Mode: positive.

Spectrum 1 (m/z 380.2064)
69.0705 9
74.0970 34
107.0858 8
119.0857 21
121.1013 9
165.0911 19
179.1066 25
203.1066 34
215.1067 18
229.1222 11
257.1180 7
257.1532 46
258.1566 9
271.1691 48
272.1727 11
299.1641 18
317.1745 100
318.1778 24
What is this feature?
Fragments: 317.1745 C19H25O4+, 271.1691 C18H23O2+, 257.1532 C17H21O2+. Ion formula C20H30NO6+; adduct and structure open. tR 6.6 min.

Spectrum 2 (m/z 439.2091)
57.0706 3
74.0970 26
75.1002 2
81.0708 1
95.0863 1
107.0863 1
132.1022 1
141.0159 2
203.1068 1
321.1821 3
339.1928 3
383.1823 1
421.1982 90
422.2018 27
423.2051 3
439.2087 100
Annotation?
Likely formula C24H32O6 ([M+Na]+, ion C24H32NaO6+). Class: Prenol lipids. tR 6.6 min.

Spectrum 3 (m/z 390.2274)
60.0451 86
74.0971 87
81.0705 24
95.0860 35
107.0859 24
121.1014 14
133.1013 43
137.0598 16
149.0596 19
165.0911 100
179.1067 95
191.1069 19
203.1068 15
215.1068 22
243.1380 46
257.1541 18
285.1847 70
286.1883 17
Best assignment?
Main product ions: 179.1067 C11H15O2+, 165.0911 C10H13O2+. Ion formula C22H32NO5+; adduct and structure open. tR 6.6 min.

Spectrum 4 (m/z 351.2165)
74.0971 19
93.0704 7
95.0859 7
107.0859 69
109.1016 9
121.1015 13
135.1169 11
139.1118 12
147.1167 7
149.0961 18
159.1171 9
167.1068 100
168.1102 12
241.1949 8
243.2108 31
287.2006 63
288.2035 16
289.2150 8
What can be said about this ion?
Ion formula C20H31O5+; adduct and structure open. tR 6.7 min.

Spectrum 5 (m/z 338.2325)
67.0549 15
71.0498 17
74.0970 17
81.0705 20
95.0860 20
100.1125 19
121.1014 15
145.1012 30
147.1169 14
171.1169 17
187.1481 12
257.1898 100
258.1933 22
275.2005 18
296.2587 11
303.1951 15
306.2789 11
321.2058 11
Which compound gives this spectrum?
Peaks explained: 275.2005 C18H27O2+, 257.1898 C18H25O+, 171.1169 C13H15+, 95.0860 C7H11+, 81.0705 C6H9+, 71.0498 C4H7O+. Likely formula C19H28O4 ([M+NH4]+, ion C19H32NO4+). tR 6.7 min.

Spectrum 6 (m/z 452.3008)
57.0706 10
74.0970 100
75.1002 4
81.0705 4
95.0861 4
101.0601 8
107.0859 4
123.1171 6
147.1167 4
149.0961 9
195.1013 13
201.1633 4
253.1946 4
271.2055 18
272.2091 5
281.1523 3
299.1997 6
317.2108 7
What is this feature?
Fragment formulas: 271.2055 C19H27O+, 195.1013 C11H15O3+, 57.0706 C4H9+. Ion formula C25H42NO6+; adduct and structure open. Class: Prenol lipids. tR 6.7 min.

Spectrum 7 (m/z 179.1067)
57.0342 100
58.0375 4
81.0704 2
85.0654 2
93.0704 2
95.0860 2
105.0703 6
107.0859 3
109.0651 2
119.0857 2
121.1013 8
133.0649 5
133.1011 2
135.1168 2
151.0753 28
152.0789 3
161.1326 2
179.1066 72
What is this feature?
Fragments: 151.0753 C9H11O2+, 57.0342 C3H5O+. Ion formula C11H15O2+; adduct and structure open. tR 6.7 min.

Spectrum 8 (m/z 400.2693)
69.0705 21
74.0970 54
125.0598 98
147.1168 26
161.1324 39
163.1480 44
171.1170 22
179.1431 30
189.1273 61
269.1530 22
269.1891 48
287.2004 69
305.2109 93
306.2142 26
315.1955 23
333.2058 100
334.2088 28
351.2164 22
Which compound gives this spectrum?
Fragment formulas: 333.2058 C20H29O4+, 305.2109 C19H29O3+, 287.2004 C19H27O2+, 125.0598 C7H9O2+. Ion formula C21H38NO6+; adduct and structure open. tR 6.7 min.

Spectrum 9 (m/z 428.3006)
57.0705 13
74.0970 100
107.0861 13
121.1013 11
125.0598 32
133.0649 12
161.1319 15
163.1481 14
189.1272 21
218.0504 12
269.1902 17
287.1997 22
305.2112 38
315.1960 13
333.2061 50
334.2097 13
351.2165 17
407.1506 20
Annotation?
Ion formula C23H42NO6+; adduct and structure open. tR 6.7 min.

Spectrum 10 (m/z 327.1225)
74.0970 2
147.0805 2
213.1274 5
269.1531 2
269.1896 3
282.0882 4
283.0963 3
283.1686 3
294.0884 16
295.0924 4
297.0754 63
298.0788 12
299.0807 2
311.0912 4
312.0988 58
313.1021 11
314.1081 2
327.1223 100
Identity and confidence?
Fragments: 311.0912 C18H15O5+, 297.0754 C17H13O5+, 213.1274 C15H17O+. Likely formula C19H18O5 ([M+H]+, ion C19H19O5+). tR 6.8 min.

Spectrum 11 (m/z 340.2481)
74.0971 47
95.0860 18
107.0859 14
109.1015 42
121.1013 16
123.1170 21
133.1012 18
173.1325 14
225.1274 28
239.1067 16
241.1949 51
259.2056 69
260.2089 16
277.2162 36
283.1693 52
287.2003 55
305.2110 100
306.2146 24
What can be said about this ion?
Fragments: 305.2110 C19H29O3+, 259.2056 C18H27O+. Ion formula C19H34NO4+; adduct and structure open. tR 6.8 min.

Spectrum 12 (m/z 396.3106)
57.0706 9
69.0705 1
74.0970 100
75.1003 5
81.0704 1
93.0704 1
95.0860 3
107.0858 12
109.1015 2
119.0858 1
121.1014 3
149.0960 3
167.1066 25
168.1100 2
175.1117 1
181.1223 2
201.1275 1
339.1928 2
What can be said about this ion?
Assigned ions: 167.1066 C10H15O2+, 107.0858 C8H11+, 57.0706 C4H9+. Ion formula C23H42NO4+; adduct and structure open. tR 6.8 min.

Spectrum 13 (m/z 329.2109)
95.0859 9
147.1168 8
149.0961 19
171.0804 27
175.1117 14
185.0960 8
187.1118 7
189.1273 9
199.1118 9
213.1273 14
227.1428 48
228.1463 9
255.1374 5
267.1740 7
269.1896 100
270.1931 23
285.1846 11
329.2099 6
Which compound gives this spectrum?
Fragment formulas: 269.1896 C19H25O+, 227.1428 C16H19O+, 171.0804 C12H11O+. Ion formula C21H29O3+; adduct and structure open. tR 6.8 min.

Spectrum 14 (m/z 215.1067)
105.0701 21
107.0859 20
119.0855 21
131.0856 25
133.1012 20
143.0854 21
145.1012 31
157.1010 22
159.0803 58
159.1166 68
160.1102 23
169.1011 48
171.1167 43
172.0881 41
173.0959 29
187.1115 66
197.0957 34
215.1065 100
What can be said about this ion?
Fragments: 197.0957 C14H13O+, 187.1115 C13H15O+, 173.0959 C12H13O+, 171.1167 C13H15+, 169.1011 C13H13+, 159.0803 C11H11O+. Ion formula C14H15O2+; adduct and structure open. tR 7.0 min.

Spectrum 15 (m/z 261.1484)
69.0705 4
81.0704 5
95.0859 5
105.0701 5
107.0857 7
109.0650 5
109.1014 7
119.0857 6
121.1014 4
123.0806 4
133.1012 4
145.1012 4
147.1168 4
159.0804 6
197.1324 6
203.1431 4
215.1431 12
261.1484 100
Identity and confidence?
Fragments: 215.1431 C15H19O+, 107.0857 C8H11+. Level 3: related to the [M+H]+ ion of 7alpha-Hydroxydehydrocostus lactone, C=C1CCC2(O)C(=C)C(=O)OC2C2C(=C)CCC12, with +CH2 (+14.0157 Da). Likely C16H20O3, observed as [M+H]+. Treat the relationship as a lead only. tR 7.0 min.

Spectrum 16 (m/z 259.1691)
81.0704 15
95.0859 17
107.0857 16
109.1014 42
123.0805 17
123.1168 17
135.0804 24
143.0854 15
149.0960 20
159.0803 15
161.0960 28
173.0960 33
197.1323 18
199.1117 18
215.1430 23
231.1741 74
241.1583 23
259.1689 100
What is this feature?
Assigned ions: 231.1741 C16H23O+, 173.0960 C12H13O+, 109.1014 C8H13+. Ion formula C17H23O2+; adduct and structure open. tR 7.0 min.

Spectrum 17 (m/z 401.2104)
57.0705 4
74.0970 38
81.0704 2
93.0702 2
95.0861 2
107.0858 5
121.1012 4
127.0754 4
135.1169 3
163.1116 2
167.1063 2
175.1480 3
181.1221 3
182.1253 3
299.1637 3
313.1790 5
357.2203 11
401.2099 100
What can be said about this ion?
Assigned ions: 357.2203 C18H33N2O3S+, 313.1790 C12H29N2O5S+, 127.0754 C7H11O2+, 107.0858 C8H11+, 74.0970 C4H12N+, 57.0705 C4H9+. Formula only (level 4): C19H32N2O5S, [M+H]+. tR 7.0 min.

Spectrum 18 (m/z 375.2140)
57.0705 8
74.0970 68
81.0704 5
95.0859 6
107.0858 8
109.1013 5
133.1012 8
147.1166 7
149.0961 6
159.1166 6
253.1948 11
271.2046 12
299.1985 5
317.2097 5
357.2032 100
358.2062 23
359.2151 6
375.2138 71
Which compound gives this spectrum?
Fragments: 357.2032 C20H30NaO4+, 271.2046 C17H28NaO+, 253.1948 C19H25+. Likely formula C20H32O5 ([M+Na]+, ion C20H32NaO5+). tR 7.0 min.

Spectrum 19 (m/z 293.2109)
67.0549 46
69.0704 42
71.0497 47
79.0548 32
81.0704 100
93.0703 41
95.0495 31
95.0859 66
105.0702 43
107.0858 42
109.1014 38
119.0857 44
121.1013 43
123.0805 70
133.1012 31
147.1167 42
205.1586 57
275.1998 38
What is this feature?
Peaks explained: 205.1586 C14H21O+, 123.0805 C8H11O+, 95.0859 C7H11+, 81.0704 C6H9+. Ion formula C18H29O3+; adduct and structure open. tR 7.1 min.

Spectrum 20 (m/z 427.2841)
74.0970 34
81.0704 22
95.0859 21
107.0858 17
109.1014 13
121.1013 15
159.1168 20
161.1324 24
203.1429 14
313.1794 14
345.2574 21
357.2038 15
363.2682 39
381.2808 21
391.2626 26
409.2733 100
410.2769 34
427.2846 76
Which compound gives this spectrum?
Fragments: 409.2733 C27H37O3+, 363.2682 C26H35O+. Ion formula C27H39O4+; adduct and structure open. tR 7.1 min.

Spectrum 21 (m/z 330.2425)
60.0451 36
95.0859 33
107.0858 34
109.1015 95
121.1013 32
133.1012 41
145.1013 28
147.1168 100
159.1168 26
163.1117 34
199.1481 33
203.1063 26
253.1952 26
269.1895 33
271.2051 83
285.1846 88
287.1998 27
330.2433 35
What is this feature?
Fragment formulas: 285.1846 C19H25O2+, 271.2051 C19H27O+, 109.1015 C8H13+, 60.0451 C2H6NO+. Ion formula C21H32NO2+; adduct and structure open. tR 7.1 min.

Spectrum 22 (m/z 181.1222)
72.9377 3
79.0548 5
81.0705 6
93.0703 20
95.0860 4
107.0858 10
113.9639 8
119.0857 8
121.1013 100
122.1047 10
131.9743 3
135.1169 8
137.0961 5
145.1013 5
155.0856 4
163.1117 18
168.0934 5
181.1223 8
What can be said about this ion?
Ion formula C11H17O2+; adduct and structure open. tR 7.1 min.

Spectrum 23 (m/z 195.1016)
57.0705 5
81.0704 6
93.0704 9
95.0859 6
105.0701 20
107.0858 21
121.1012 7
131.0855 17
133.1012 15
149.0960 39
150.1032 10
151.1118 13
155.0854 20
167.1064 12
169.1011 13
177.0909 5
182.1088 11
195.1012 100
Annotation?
Ion formula C11H15O3+; adduct and structure open. tR 7.1 min.

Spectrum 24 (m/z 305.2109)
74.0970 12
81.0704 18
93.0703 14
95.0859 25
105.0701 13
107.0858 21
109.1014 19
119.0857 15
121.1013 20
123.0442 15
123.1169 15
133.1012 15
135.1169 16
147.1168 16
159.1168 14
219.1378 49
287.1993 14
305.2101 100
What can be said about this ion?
Ion formula C19H29O3+; adduct and structure open. tR 7.2 min.

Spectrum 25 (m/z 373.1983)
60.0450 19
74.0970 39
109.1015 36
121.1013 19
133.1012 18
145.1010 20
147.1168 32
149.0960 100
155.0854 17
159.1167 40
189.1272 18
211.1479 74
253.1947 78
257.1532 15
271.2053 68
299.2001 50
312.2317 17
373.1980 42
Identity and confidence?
Main product ions: 299.2001 C20H27O2+, 271.2053 C19H27O+, 253.1947 C19H25+, 211.1479 C16H19+. Likely formula C20H30O5 ([M+Na]+, ion C20H30NaO5+). tR 7.2 min.

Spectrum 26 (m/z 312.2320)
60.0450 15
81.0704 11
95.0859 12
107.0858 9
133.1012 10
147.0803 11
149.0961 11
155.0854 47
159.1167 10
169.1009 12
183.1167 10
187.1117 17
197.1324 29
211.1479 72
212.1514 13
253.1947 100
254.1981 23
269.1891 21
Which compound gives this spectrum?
Assigned ions: 253.1947 C19H25+, 211.1479 C16H19+, 197.1324 C15H17+, 187.1117 C13H15O+, 155.0854 C12H11+, 60.0450 C2H6NO+. Ion formula C21H30NO+; adduct and structure open. tR 7.2 min.

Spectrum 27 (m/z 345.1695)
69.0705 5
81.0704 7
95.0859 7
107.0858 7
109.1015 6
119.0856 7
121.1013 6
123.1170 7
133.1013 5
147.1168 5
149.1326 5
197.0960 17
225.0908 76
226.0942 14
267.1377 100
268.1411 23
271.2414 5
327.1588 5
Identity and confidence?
Ion formula C20H25O5+; adduct and structure open. tR 7.2 min.

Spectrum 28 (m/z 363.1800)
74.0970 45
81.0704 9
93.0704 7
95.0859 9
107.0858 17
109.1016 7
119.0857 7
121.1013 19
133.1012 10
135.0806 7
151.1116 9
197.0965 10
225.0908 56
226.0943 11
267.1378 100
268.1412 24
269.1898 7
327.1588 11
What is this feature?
Main product ions: 327.1588 C20H23O4+, 267.1378 C18H19O2+, 197.0965 C14H13O+, 107.0858 C8H11+. Likely formula C20H26O6 ([M+H]+, ion C20H27O6+). tR 7.2 min.

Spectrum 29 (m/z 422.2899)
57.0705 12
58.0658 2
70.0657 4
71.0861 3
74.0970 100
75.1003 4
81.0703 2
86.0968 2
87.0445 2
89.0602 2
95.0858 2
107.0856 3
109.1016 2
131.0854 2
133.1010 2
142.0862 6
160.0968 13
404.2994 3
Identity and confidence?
Ion formula C24H40NO5+; adduct and structure open. tR 7.2 min.

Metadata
Source given for the study: environmental samples
Acquired on: Q Exactive HF
Preparation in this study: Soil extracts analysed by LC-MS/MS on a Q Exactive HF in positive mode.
Setting: forest
Method: positive mode LC-MS/MS, Q Exactive HF
Material: forest soil
Dataset: Tuebingen Forest Soil Meta-Metabolome
Tags: Soil, Meta-Metabolome
Accession: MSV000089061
